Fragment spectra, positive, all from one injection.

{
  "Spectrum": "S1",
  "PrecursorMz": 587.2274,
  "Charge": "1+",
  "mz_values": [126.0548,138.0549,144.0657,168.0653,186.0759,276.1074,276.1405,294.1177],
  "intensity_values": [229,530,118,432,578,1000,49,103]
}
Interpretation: The ion is C22H39N2O16+. Class: Organooxygen compounds. Eluted at 390 s.

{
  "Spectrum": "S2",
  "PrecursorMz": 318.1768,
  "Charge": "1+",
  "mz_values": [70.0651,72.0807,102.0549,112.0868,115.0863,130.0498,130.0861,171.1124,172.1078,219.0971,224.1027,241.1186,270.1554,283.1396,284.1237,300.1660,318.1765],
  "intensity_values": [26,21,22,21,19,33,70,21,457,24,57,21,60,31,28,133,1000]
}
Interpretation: Peaks explained: 300.1660 C12H22N5O4+, 270.1554 C11H20N5O3+, 172.1078 C7H14N3O2+, 130.0861 C6H12NO2+. Ion C12H24N5O5+, likely [M+H]+ of C12H23N5O5; structure open. Class: Carboxylic acids and derivatives. Eluted at 391 s.

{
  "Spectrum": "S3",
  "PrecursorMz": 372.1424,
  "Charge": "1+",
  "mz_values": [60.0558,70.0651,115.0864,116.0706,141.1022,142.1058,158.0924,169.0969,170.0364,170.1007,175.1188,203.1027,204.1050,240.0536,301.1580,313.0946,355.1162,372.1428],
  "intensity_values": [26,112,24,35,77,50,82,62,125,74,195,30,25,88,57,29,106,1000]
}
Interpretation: Fragments: 355.1162 C15H20ClN4O4+, 240.0536 C10H11ClN3O2+, 175.1188 C6H15N4O2+, 170.0364 C8H9ClNO+, 158.0924 C6H12N3O2+, 70.0651 C4H8N+. Ion C15H23ClN5O4+, likely [M+H]+ of C15H22ClN5O4; structure open. Class: Carboxylic acids and derivatives. Eluted at 394 s.
Possible structures for C15H22ClN5O4 [M+H]+ (probability): N=C(N)NCCCC(NC(=O)C(N)Cc1ccc(O)c(Cl)c1)C(=O)O (in silico) 24%; none of these 76%

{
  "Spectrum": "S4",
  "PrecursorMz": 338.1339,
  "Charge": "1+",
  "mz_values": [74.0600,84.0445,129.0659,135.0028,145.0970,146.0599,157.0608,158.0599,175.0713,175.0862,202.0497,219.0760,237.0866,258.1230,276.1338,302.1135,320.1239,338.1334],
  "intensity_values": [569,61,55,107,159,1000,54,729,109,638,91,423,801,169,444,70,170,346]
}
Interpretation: Ion C15H20N3O6+, likely [M+H]+ of C15H19N3O6; structure open. Class: Carboxylic acids and derivatives. Eluted at 394 s.
Possible structures for C15H19N3O6 [M+H]+ (probability): CC(O)C(N)C(=O)NC(CC1(O)C(=O)Nc2ccccc21)C(=O)O (in silico) 15%; none of these 85%

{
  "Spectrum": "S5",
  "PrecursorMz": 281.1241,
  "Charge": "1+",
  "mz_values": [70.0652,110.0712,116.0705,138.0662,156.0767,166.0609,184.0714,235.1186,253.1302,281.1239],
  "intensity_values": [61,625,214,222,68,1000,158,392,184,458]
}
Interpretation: Ion C12H17N4O4+, likely [M+H]+ of C12H16N4O4; structure open. Class: Carboxylic acids and derivatives. Eluted at 395 s.
Possible structures for C12H16N4O4 [M+H]+ (probability): O=CNC(Cc1cnc[nH]1)C(=O)N1CCCC1C(=O)O (in silico) 16%; none of these 84%

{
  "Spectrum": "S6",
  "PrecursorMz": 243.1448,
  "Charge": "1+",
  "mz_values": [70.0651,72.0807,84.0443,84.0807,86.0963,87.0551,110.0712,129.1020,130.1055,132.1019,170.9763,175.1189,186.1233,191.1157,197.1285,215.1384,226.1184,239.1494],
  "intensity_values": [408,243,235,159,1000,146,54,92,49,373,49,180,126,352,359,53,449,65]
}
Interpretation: Ion formula probably C10H19N4O3+. Eluted at 395 s.

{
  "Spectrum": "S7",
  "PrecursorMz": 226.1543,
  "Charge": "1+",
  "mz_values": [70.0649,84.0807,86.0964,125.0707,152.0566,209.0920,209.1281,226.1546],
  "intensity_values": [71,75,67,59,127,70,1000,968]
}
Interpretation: The ion is C11H20N3O2+. Eluted at 397 s.
Possible structures for C11H19N3O2 [M+H]+ (probability): NCCCCC1NC(=O)C2CCCN2C1=O 17%; none of these 83%

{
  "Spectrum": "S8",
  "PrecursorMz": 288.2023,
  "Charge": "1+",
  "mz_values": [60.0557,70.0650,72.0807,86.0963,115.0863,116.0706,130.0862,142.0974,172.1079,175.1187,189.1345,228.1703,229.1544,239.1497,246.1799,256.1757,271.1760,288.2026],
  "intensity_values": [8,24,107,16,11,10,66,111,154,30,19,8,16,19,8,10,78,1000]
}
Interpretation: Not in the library, but it fragments like Valylarginine (CC(C)C(N)C(=O)NC(CCCN=C(N)N)C(=O)O) offset by +14.0157 = +CH2. So [M+H]+ of C12H25N5O3. Treat the relationship as a lead only. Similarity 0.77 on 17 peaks. Eluted at 400 s.

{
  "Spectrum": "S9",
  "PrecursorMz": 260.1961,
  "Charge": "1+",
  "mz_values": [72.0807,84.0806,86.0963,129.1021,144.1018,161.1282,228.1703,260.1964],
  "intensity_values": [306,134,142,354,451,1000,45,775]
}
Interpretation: The ion is C12H26N3O3+. Class: Carboxylic acids and derivatives. Eluted at 401 s.

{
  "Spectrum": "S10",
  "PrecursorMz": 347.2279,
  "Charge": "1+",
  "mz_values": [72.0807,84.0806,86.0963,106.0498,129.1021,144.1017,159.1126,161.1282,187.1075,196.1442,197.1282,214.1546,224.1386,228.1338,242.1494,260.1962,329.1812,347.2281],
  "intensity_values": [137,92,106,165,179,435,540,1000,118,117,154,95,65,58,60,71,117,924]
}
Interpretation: Ion C15H31N4O5+, likely [M+H]+ of C15H30N4O5; structure open. Eluted at 401 s.

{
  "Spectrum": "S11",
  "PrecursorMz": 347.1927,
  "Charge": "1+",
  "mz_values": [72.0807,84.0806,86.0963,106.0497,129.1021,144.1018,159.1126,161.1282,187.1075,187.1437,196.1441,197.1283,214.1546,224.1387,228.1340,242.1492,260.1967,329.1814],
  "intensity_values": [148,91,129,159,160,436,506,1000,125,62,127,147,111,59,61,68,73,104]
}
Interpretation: Ion C14H27N4O6+, likely [M+H]+ of C14H26N4O6; structure open. Eluted at 402 s.

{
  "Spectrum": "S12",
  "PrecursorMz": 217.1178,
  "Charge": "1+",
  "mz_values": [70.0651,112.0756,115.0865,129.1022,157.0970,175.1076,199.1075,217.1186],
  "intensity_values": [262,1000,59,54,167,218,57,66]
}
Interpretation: Neutral losses: H2O (water) to 199.1075, C2H2O (ketene) to 175.1076. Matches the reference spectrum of 2,5-Bis(acetylamino)pentanoic acid. Formula C9H16N2O4, ion [M+H]+, structure CC(=O)NCCCC(NC(C)=O)C(=O)O. Compound class: Carboxylic acids and derivatives. Eluted at 403 s.

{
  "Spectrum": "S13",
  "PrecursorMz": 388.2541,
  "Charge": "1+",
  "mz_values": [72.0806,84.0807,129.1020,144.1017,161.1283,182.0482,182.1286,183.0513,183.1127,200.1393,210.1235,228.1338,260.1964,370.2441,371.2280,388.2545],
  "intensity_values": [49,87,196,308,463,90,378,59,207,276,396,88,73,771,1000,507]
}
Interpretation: Ion C17H34N5O5+, likely [M+H]+ of C17H33N5O5; structure open. Class: Polypeptides. Eluted at 405 s.
Possible structures for C17H33N5O5 [M+H]+ (probability): COC(=O)C(CCCCN)NC(=O)C(NC(=O)C(N)CCC(N)=O)C(C)C (in silico) 13%; none of these 87%

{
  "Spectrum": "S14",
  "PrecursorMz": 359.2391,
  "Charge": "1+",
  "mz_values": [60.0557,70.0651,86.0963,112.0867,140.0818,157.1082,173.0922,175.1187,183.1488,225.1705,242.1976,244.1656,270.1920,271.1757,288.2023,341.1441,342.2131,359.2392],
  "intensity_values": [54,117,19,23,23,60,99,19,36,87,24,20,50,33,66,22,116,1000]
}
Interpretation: Ion C15H31N6O4+, likely [M+H]+ of C15H30N6O4; structure open. Class: Polypeptides. Eluted at 405 s.
Possible structures for C15H30N6O4 [M+H]+ (probability): Arg-Leu-Ala, CC(C)CC(NC(=O)C(N)CCCN=C(N)N)C(=O)NC(C)C(=O)O 16%; Arg-Ile-Ala, CCC(C)C(NC(=O)C(N)CCCN=C(N)N)C(=O)NC(C)C(=O)O 9%; none of these 75%

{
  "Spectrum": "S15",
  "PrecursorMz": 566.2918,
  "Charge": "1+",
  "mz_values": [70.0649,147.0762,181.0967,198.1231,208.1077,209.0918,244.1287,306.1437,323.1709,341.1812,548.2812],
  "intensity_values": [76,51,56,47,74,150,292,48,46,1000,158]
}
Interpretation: Peaks explained: 548.2812 C25H38N7O7+, 341.1812 C15H25N4O5+, 244.1287 C10H18N3O4+, 209.0918 C10H13N2O3+, 208.1077 C10H14N3O2+, 70.0649 C4H8N+. Ion C25H40N7O8+, likely [M+H]+ of C25H39N7O8; structure open. Class: Polypeptides. Eluted at 405 s.
Possible structures for C25H39N7O8 [M+H]+ (probability): NC(=O)CCC(N)C(=O)N1CCCC1C(=O)N1CCCC1C(=O)N1CCCC1C(=O)NC(CCC(N)=O)C(=O)O (in silico) 18%; none of these 82%

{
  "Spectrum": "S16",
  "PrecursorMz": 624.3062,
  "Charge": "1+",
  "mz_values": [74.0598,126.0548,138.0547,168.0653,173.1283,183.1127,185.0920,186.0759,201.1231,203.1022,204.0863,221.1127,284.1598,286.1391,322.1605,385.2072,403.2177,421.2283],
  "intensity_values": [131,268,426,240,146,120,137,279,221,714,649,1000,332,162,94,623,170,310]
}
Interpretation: Ion C25H46N5O13+, likely [M+H]+ of C25H45N5O13; structure open. Class: Carboxylic acids and derivatives. Eluted at 406 s.

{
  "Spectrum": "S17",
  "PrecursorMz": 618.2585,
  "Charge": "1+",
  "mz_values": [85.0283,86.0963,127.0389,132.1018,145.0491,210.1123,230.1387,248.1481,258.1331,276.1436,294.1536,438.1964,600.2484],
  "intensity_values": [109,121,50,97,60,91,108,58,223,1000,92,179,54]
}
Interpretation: Ion C24H44NO17+, likely [M+H]+ of C24H43NO17; structure open. Eluted at 406 s.

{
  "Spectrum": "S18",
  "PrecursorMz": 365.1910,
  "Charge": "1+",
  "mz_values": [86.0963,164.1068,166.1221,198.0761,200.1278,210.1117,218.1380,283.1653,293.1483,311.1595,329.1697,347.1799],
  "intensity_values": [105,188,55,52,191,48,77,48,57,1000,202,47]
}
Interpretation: Fragment formulas: 329.1697 C15H25N2O6+, 311.1595 C15H23N2O5+. Ion C15H29N2O8+, likely [M+H]+ of C15H28N2O8; structure open. Eluted at 408 s.

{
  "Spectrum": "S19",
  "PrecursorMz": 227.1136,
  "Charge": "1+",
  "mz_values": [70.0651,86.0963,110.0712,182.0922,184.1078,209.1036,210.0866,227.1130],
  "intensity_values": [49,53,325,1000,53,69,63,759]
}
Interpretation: Assigned ions: 182.0922 C8H12N3O2+, 110.0712 C5H8N3+. Ion C9H15N4O3+, likely [M+H]+ of C9H14N4O3; structure open. Class: Carboxylic acids and derivatives. Eluted at 409 s.
Possible structures for C9H14N4O3 [M+H]+ (probability): Carnosine, NCCC(=O)NC(Cc1cnc[nH]1)C(=O)O 15%; CC(NC(=O)C(N)Cc1cnc[nH]1)C(=O)O 6%; Alanylhistidine, CC(N)C(=O)NC(Cc1cnc[nH]1)C(=O)O 6%; none of these 73%

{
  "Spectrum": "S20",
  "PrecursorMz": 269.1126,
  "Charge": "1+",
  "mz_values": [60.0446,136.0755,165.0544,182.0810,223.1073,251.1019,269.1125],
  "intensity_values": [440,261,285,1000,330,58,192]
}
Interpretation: C12H16N2O5, seen as [M+H]+. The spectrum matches Ser-Tyr, NC(CO)C(=O)NC(Cc1ccc(O)cc1)C(=O)O (MSI level 2). Class: Organic acids and derivatives / Carboxylic acids and derivatives. Eluted at 410 s.

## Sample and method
Organism: Homo sapiens
Material: vaginal fluid
Method: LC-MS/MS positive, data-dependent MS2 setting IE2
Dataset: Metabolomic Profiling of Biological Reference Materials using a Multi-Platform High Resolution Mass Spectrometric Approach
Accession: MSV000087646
